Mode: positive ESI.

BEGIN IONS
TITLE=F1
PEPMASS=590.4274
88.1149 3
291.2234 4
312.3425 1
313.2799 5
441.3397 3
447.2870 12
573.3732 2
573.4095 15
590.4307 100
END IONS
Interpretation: Unknown. tR 5.1 min.

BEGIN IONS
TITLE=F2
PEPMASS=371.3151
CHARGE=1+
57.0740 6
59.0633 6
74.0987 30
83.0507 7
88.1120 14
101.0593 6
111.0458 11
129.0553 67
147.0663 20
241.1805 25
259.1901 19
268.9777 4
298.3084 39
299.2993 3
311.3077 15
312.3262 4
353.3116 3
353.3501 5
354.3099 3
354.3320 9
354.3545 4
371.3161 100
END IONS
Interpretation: C22H43O4+; most likely C22H42O4 as [M+H]+. No structure assigned. Likely class: Fatty Acyls. Confidence 0.98. tR 3.6 min.
Possible structures for C22H42O4 [M+H]+ (probability): Di(2-ethylhexyl) adipate, CCCCC(CC)COC(=O)CCCCC(=O)OCC(CC)CCCC: 30%; Dioctyl adipate, CCCCCCCCOC(=O)CCCCC(=O)OCCCCCCCC: 23%; other: 47%
Fragment ions: 101.0593 C5H9O2+; 129.0553 C6H9O3+; 147.0663 C6H11O4+; 241.1805 C14H25O3+; 259.1901 C14H27O4+; 371.3161 C22H43O4+ precursor

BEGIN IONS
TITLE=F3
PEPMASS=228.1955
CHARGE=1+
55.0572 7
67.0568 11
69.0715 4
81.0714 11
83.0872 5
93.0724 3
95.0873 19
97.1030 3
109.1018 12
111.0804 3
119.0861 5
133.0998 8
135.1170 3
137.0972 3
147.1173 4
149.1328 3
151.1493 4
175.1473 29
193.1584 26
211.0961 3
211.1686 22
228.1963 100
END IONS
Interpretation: The ion is C13H26NO2+. Confidence 0.99. tR 3.3 min.
Fragment ions: 109.1018 C8H13+; 111.0804 C7H11O+; 119.0861 C9H11+; 135.1170 C10H15+; 147.1173 C11H15+; 149.1328 C11H17+; 151.1493 C11H19+; 175.1473 C13H19+; 193.1584 C13H21O+; 211.1686 C13H23O2+; 228.1963 C13H26NO2+ precursor

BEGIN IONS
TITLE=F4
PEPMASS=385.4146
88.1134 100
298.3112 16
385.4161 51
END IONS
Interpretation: No confident match or formula. tR 3.6 min.

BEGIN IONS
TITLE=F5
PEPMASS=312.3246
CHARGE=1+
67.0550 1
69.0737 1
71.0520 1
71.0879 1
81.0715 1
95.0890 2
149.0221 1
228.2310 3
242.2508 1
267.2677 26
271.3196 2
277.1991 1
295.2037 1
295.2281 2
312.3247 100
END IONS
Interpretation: C20H42NO+; most likely C20H41NO as [M+H]+. No structure assigned. Confidence 0.97. tR 3.3 min.
Fragment ions: 228.2310 C14H30NO+; 267.2677 C18H35O+; 312.3247 C20H42NO+ precursor

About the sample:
Organism or sample type: Mus musculus
Study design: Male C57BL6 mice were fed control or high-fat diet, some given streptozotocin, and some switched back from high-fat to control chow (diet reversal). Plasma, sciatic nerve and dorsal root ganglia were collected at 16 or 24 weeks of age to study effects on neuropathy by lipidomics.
Sample: material: dorsal root ganglia; time: 16 weeks of age; strain: C57BL/6; treatment: high-fat diet
Data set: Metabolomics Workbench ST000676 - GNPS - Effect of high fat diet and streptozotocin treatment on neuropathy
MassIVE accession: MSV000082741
